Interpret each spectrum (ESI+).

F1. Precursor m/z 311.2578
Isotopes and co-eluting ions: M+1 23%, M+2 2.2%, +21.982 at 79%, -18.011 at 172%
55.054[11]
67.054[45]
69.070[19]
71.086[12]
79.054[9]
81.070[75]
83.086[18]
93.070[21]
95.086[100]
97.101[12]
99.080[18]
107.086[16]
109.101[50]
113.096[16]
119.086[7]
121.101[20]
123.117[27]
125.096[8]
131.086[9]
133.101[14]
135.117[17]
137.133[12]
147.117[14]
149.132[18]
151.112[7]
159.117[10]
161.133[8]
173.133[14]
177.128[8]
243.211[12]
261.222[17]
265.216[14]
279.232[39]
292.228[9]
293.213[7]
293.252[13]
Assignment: Fragment formulas: 109.101 C8H13+, 95.086 C7H11+, 81.070 C6H9+, 67.054 C5H7+. The ion is C19H35O3+. Estimated probability 1.00. Retention time: 4.5 min. Energy setting: 30.

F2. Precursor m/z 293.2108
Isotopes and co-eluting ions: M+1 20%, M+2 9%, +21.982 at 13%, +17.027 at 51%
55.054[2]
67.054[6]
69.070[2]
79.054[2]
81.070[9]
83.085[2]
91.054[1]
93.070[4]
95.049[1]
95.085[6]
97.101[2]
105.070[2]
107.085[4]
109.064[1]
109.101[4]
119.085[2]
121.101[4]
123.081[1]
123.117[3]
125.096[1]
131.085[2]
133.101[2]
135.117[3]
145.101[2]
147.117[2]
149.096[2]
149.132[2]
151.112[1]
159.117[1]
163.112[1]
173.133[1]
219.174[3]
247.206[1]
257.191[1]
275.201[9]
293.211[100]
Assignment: The ion is C18H29O3+. Class: Fatty Acyls. Possibly formed in the source. Estimated probability 1.00. Retention time: 4.6 min. Energy setting: 30.

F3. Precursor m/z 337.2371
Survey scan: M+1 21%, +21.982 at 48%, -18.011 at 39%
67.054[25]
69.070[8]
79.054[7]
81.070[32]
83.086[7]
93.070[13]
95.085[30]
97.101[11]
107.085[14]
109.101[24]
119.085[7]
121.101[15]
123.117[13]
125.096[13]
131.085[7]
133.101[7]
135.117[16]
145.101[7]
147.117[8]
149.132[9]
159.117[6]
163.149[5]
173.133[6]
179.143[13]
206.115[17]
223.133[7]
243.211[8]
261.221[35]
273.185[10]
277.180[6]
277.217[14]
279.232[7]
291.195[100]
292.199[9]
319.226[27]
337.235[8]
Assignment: The ion is C20H33O4+. Estimated probability 0.99. Retention time: 4.6 min. Energy setting: 30.

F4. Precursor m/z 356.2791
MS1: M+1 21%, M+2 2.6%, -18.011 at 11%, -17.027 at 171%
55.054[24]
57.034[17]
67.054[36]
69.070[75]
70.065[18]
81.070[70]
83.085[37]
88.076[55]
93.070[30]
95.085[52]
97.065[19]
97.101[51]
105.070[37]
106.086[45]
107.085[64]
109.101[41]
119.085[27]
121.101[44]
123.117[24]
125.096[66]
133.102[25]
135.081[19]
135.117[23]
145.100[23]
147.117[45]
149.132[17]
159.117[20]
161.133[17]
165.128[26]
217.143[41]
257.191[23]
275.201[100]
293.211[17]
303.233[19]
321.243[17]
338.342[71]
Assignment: The ion is C20H38NO4+. Estimated probability 0.97. Retention time: 4.5 min. Energy setting: 30.

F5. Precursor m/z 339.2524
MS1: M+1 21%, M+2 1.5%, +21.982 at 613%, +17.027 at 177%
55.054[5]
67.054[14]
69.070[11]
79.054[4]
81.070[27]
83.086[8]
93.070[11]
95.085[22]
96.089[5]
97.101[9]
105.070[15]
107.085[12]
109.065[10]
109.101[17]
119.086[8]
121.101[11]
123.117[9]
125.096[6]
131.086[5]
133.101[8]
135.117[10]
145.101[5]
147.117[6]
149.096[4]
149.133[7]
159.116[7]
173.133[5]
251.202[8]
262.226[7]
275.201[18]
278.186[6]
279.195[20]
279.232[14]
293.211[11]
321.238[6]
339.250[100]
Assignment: No confident match or formula. Retention time: 4.5 min. Energy setting: 30.

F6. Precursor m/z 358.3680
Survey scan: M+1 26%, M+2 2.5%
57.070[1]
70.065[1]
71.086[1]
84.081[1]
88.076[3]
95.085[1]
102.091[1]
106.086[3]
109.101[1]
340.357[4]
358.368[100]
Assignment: The ion is C22H48NO2+. Estimated probability 1.00. Retention time: 4.6 min. Energy setting: 30.

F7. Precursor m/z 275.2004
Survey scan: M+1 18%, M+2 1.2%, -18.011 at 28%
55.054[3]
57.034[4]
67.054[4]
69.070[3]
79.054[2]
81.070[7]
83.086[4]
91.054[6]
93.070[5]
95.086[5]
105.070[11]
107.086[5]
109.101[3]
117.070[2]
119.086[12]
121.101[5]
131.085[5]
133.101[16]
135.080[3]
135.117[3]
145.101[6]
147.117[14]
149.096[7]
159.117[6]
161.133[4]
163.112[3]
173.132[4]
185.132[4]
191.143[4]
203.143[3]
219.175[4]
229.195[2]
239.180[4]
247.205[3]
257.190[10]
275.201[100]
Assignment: Main product ions: 257.190 C18H25O+, 147.117 C11H15+, 133.101 C10H13+, 119.086 C9H11+, 105.070 C8H9+, 81.070 C6H9+. The ion is C18H27O2+. Class: Fatty Acyls. Estimated probability 1.00. Retention time: 4.5 min. Energy setting: 30.

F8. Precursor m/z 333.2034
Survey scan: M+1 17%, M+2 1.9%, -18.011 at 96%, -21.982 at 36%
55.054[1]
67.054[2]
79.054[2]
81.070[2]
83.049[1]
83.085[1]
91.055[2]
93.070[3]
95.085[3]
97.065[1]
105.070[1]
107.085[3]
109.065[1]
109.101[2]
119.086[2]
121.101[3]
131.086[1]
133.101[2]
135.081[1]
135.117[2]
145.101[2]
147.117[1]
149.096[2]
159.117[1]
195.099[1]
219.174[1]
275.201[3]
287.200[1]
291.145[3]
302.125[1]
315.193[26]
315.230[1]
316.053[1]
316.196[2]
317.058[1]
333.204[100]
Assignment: Fragments: 315.193 C18H28NaO3+, 275.201 C18H27O2+. Ion C18H30NaO4+, likely [M+Na]+ of C18H30O4; structure open. Estimated probability 0.92. Retention time: 4.5 min. Energy setting: 30.

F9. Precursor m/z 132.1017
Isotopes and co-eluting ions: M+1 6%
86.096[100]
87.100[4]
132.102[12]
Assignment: Ion C6H14NO2+, likely [M+H]+ of C6H13NO2; structure open. Class: Carboxylic acids and derivatives. Estimated probability 0.99. Retention time: 4.5 min. Energy setting: 30.
Possible structures for C6H13NO2 [M+H]+ (probability): 2-(propylamino)propanoic acid, CCCNC(C)C(=O)O (7%); Leucine, CC(C)CC(N)C(=O)O (7%); not listed (86%)

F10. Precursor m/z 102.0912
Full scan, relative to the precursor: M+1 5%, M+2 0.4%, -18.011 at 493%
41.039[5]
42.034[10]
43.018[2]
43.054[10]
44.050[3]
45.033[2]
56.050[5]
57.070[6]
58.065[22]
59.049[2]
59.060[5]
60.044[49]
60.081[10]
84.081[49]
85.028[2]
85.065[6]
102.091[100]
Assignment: Fragments: 84.081 C5H10N+, 60.044 C2H6NO+. The ion is C5H12NO+. Possibly formed in the source. Estimated probability 1.00. Retention time: 4.5 min. Energy setting: 30.

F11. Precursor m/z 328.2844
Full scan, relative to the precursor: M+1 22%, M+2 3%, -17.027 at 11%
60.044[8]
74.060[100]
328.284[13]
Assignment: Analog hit: 3-hydroxyhexadecanoyl serine | CCCCCCCCCCCCCC(O)CC(=O)NC(CO)C(=O)O | [M+H]+ | delta -31.9898 | -O2. (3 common, 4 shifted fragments) So [M+H]+ of C19H37NO3. Most simply two oxygens fewer, position undetermined. The scaffold is a hypothesis. Retention time: 4.6 min. Energy setting: 30.

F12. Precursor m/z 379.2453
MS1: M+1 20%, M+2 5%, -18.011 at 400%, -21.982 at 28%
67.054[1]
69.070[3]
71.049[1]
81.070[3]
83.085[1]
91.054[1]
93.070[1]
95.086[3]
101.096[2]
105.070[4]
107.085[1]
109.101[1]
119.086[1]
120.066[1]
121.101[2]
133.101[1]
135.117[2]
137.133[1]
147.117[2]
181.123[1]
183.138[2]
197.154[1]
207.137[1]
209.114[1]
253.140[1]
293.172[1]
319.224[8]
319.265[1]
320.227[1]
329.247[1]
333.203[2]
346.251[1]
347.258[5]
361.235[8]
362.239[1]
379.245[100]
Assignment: The ion is C20H36NaO5+. This ion alone may not settle the call. Estimated probability 0.96. Retention time: 4.5 min. Energy setting: 30.

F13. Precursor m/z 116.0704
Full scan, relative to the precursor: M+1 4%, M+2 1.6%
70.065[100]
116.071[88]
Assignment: [M+H]+ of C5H9NO2: Proline, O=C(O)C1CCCN1. Class: Carboxylic acids and derivatives. Estimated probability 0.92. Retention time: 4.5 min. Energy setting: 30.
Possible structures for C5H9NO2 [M+H]+ (probability): Proline, O=C(O)C1CCCN1 (92%); not listed (8%)

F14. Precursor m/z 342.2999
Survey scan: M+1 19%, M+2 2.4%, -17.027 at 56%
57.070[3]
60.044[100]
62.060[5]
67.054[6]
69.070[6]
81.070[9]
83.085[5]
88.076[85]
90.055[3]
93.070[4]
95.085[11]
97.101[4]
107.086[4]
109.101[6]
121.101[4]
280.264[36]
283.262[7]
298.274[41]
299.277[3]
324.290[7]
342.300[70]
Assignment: Fragments: 298.274 C18H36NO2+, 280.264 C18H34NO+, 95.085 C7H11+, 88.076 C4H10NO+, 81.070 C6H9+, 60.044 C2H6NO+. Best ion formula, uncertain: C20H40NO3+. Estimated probability 0.81. Retention time: 4.5 min. Energy setting: 30.

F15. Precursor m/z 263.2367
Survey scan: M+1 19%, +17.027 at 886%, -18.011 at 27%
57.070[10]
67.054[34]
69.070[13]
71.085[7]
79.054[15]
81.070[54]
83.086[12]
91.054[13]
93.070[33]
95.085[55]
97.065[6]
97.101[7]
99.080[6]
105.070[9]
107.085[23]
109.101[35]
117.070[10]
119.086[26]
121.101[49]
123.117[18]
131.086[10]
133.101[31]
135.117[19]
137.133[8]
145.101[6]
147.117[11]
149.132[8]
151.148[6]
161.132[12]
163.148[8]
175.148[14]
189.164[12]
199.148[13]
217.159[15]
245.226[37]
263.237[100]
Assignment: The ion is C18H31O+. Class: Fatty Acyls. Estimated probability 1.00. Retention time: 4.5 min. Energy setting: 30.

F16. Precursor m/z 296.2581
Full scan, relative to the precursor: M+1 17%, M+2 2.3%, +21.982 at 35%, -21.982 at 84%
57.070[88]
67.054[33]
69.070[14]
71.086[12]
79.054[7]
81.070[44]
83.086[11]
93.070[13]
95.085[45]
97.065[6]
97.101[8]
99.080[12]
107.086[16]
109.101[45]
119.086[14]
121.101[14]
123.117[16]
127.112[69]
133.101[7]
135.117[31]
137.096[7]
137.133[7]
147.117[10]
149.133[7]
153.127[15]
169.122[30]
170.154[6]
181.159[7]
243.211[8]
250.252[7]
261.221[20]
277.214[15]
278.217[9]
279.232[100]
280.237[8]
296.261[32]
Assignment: Fragments: 279.232 C18H31O2+, 127.112 C8H15O+, 57.070 C4H9+. The ion is C18H34NO2+. Estimated probability 0.99. Retention time: 4.5 min. Energy setting: 30.

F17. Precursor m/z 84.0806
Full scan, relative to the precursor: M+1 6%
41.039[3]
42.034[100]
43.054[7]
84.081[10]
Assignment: The ion is C5H10N+. Class: Organonitrogen compounds. Estimated probability 0.99. Retention time: 4.5 min. Energy setting: 30.

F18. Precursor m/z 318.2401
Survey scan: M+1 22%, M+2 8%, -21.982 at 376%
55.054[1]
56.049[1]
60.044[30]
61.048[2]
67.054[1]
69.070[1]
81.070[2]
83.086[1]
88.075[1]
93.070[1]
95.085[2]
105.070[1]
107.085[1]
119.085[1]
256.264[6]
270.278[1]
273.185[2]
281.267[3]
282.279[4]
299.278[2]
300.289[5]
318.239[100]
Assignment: The ion is C18H33NNaO2+. This ion alone may not settle the call. Estimated probability 0.98. Retention time: 4.5 min. Energy setting: 30.

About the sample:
Organism: Medicago sativa (alfalfa silage)
Acquired on: Thermo Orbitrap Exploris 120
Material: alfalfa silage
Treatment: Lactiplantibacillus plantarum BX62 inoculation
Method: positive mode
Sample: factor: BX62 inoculation; chromatography: Reversed phase; Phenomenex Kinetex HILIC (50 x 2.1 mm, 2.6 μm)
Study: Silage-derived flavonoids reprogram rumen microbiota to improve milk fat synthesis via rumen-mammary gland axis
